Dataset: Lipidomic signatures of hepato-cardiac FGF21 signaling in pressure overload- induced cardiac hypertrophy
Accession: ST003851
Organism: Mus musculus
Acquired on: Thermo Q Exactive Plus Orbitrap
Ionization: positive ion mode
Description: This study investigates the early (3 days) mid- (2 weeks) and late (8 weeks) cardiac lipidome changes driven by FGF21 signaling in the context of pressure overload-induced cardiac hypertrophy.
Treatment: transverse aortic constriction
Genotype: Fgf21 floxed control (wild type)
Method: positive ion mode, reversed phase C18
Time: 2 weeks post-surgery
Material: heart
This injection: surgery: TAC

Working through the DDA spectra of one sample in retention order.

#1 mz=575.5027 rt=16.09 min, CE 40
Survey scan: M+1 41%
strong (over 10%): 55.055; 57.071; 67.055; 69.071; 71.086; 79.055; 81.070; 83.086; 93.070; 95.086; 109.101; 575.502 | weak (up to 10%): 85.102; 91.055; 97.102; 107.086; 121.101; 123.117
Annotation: The ion is C37H67O4+.

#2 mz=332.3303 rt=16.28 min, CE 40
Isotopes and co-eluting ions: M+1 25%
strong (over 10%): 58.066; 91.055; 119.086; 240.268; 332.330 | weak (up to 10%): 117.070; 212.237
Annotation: Peaks explained: 119.086 C9H11+, 91.055 C7H7+. Ion formula probably C23H42N+.

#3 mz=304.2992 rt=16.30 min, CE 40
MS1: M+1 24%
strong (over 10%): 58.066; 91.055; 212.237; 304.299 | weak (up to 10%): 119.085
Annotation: Fragments: 91.055 C7H7+, 58.066 C3H8N+. [M]+ of C21H38N: Benzododecinium, CCCCCCCCCCCC[N+](C)(C)Cc1ccccc1, or an isomer much like it.
Ranked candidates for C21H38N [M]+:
  Benzododecinium, CCCCCCCCCCCC[N+](C)(C)Cc1ccccc1 0.97
  something else 0.03

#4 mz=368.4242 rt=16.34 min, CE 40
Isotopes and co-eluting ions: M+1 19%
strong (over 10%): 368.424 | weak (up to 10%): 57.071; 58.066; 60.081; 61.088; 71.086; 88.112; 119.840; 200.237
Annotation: The ion is C25H54N+. Class: Organonitrogen compounds.

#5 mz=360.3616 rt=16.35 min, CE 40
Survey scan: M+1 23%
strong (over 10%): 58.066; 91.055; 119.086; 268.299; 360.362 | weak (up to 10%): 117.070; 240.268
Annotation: Peaks explained: 119.086 C9H11+, 117.070 C9H9+, 91.055 C7H7+, 58.066 C3H8N+. The ion is C25H46N+. Class: Benzene and substituted derivatives.

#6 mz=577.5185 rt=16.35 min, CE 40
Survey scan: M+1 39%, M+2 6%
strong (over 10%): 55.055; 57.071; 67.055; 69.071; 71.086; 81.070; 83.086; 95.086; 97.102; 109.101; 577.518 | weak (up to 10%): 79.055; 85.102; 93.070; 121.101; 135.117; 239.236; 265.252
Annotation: Assigned ions: 95.086 C7H11+, 81.070 C6H9+, 67.055 C5H7+, 57.071 C4H9+. The ion is C37H69O4+.

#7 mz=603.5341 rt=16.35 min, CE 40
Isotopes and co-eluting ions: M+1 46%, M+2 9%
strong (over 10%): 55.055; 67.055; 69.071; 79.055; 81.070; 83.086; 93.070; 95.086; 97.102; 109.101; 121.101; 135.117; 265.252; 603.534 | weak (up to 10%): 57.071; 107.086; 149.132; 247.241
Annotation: Fragment formulas: 81.070 C6H9+, 67.055 C5H7+. The ion is C39H71O4+. Class: Glycerolipids.

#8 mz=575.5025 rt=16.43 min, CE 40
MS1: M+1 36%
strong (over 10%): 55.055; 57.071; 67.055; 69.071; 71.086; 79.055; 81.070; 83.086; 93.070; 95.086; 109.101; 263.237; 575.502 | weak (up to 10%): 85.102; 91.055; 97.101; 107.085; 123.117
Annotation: Main product ions: 95.086 C7H11+, 81.070 C6H9+, 67.055 C5H7+. The ion is C37H67O4+.

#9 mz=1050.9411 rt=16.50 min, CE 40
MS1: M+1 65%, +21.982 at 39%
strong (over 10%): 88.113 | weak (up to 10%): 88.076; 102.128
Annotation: Unassigned.

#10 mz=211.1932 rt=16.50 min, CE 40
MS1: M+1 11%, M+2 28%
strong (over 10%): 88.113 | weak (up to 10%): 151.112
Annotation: Unknown.

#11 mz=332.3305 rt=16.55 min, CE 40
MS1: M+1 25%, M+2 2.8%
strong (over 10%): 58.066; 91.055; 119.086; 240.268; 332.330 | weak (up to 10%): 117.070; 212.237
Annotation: Ion formula probably C23H42N+.
Ranked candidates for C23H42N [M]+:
  dodecyl-[(4-ethylphenyl)methyl]-dimethylazanium, CCCCCCCCCCCC[N+](C)(C)Cc1ccc(CC)cc1 0.27
  Benzyl-dimethyl-tetradecylammonium, CCCCCCCCCCCCCC[N+](C)(C)Cc1ccccc1 0.08
  dodecyl-dimethyl-(1-phenylpropan-2-yl)azanium, CCCCCCCCCCCC[N+](C)(C)C(C)Cc1ccccc1 0.06
  something else 0.59

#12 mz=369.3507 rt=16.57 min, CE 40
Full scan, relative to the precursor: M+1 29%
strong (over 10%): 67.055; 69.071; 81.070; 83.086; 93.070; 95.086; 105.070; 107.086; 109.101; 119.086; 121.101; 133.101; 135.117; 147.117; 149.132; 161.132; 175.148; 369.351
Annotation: Fragment formulas: 147.117 C11H15+, 95.086 C7H11+, 81.070 C6H9+. The ion is C27H45+. Class: Steroids and steroid derivatives.

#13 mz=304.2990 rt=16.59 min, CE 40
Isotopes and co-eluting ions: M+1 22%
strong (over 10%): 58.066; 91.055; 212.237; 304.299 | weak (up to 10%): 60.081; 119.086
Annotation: Assigned ions: 119.086 C9H11+, 91.055 C7H7+, 58.066 C3H8N+. [M]+ of C21H38N: Benzododecinium, CCCCCCCCCCCC[N+](C)(C)Cc1ccccc1, or an isomer much like it. Class: Benzene and substituted derivatives.
Ranked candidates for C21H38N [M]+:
  Benzododecinium, CCCCCCCCCCCC[N+](C)(C)Cc1ccccc1 0.97
  something else 0.03

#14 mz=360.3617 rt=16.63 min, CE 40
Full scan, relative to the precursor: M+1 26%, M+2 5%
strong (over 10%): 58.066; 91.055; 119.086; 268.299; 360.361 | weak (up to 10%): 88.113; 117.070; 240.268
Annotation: Fragment formulas: 240.268 C16H34N+, 119.086 C9H11+, 117.070 C9H9+, 91.055 C7H7+, 58.066 C3H8N+. C25H46N+; most likely C25H46N as [M]+. No structure assigned.
Ranked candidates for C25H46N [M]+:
  (4-ethylphenyl)methyl-dimethyl-tetradecylazanium, CCCCCCCCCCCCCC[N+](C)(C)Cc1ccc(CC)cc1 0.49
  Cetalkonium, CCCCCCCCCCCCCCCC[N+](C)(C)Cc1ccccc1 0.13
  something else 0.38

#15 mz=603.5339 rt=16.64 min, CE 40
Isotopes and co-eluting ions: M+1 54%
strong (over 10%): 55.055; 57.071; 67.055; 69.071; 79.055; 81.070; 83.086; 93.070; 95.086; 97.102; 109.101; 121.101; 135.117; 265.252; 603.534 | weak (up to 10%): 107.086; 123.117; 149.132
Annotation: Peaks explained: 95.086 C7H11+, 81.070 C6H9+, 67.055 C5H7+. The ion is C39H71O4+.

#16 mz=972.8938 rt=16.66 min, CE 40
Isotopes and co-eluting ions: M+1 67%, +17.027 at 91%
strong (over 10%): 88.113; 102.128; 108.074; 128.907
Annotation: The ion is C62H118NO6+.

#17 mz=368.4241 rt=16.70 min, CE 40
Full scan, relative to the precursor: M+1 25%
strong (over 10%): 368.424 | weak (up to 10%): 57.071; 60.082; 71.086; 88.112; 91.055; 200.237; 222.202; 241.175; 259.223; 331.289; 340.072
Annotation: Fragment formulas: 200.237 C13H30N+, 88.112 C5H14N+, 60.082 C3H10N+, 57.071 C4H9+. The ion is C25H54N+. Class: Organonitrogen compounds.

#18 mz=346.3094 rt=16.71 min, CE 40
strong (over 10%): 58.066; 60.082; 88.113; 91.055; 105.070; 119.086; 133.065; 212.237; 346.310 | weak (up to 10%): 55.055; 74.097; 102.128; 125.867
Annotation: Peaks explained: 133.065 C9H9O+, 119.086 C9H11+, 58.066 C3H8N+. The ion is C23H40NO+.

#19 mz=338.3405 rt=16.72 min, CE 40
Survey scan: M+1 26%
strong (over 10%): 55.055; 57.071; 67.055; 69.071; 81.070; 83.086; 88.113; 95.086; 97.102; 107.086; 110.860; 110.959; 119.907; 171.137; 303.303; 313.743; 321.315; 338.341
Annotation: Main product ions: 321.315 C22H41O+, 97.102 C7H13+, 83.086 C6H11+, 69.071 C5H9+, 57.071 C4H9+, 55.055 C4H7+. The ion is C22H44NO+.

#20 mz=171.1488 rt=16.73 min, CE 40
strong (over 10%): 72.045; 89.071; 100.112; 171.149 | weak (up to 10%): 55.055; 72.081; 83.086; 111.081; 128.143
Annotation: Peaks explained: 100.112 C6H14N+, 89.071 C3H9N2O+, 72.045 C3H6NO+. C9H19N2O+; most likely C9H18N2O as [M+H]+. No structure assigned.
Ranked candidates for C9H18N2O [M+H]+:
  3-amino-N-cyclohexylpropanamide, NCCC(=O)NC1CCCCC1 0.04
  1-Cyclohexyl-3-ethylurea, CCNC(=O)NC1CCCCC1 0.04
  2-amino-N-cyclohexylpropanamide, CC(N)C(=O)NC1CCCCC1 0.03
  something else 0.89

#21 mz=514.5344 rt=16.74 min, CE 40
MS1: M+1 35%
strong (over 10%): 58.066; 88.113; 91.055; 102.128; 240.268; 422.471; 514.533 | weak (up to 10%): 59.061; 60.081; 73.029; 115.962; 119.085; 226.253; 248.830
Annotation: Fragment formulas: 226.253 C15H32N+, 119.085 C9H11+, 102.128 C6H16N+, 91.055 C7H7+, 88.113 C5H14N+, 58.066 C3H8N+. C36H68N+; most likely C36H68N as [M]+. No structure assigned. Class: Benzene and substituted derivatives.
Ranked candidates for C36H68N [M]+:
  benzyl-methyl-di(tetradecyl)azanium, CCCCCCCCCCCCCC[N+](C)(CCCCCCCCCCCCCC)Cc1ccccc1 0.30
  CCCCCCCCCCCCCCCCCCCCCCCCCCC[N+](C)(C)Cc1ccccc1 (in silico) 0.04
  CCCCCCCCCCCCCCC[N+](C)(CCCCCCCCCCCCC)Cc1ccccc1 (in silico) 0.04
  something else 0.62

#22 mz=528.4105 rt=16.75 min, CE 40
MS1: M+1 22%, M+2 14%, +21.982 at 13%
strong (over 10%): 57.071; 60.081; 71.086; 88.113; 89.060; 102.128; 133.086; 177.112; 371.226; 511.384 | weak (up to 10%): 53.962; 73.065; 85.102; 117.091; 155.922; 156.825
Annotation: Peaks explained: 133.086 C6H13O3+, 89.060 C4H9O2+. The ion is C26H58NO9+. Class: Organooxygen compounds.

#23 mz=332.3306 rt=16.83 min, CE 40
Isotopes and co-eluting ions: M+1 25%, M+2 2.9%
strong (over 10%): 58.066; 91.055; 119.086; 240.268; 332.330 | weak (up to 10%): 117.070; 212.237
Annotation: Fragments: 119.086 C9H11+, 117.070 C9H9+, 91.055 C7H7+, 58.066 C3H8N+. Ion formula probably C23H42N+.

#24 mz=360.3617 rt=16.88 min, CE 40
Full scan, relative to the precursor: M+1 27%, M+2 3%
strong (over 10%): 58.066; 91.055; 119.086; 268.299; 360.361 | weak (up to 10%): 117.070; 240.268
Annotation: The ion is C25H46N+. Class: Benzene and substituted derivatives.

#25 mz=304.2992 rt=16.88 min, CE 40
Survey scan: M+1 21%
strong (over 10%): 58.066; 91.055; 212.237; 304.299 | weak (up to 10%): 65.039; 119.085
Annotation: Unassigned.

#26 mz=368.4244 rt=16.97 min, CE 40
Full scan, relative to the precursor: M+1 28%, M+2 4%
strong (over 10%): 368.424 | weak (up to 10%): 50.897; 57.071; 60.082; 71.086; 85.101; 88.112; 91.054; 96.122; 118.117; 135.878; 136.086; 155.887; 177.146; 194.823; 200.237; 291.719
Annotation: Peaks explained: 200.237 C13H30N+, 88.112 C5H14N+, 85.101 C6H13+, 71.086 C5H11+, 60.082 C3H10N+, 57.071 C4H9+. The ion is C25H54N+. Class: Organonitrogen compounds.

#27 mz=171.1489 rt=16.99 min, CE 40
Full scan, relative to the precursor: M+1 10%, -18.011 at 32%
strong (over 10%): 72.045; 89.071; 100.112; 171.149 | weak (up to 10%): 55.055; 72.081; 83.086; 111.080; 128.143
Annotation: Main product ions: 100.112 C6H14N+, 89.071 C3H9N2O+, 72.045 C3H6NO+. C9H19N2O+; most likely C9H18N2O as [M+H]+. No structure assigned.
Ranked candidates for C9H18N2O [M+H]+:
  3-amino-N-cyclohexylpropanamide, NCCC(=O)NC1CCCCC1 0.04
  1-Cyclohexyl-3-ethylurea, CCNC(=O)NC1CCCCC1 0.04
  2-amino-N-cyclohexylpropanamide, CC(N)C(=O)NC1CCCCC1 0.03
  something else 0.89

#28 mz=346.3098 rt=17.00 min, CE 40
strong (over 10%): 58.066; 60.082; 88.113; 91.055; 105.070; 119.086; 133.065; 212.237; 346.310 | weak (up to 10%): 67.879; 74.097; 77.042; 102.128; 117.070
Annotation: Main product ions: 133.065 C9H9O+, 91.055 C7H7+, 58.066 C3H8N+. The ion is C23H40NO+.

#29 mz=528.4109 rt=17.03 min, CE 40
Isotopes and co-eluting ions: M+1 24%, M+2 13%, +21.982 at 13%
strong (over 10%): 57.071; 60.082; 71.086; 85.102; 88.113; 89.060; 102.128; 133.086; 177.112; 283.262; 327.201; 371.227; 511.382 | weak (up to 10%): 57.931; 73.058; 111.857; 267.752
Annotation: Assigned ions: 133.086 C6H13O3+, 89.060 C4H9O2+, 85.102 C6H13+. The ion is C26H58NO9+. Class: Organooxygen compounds.
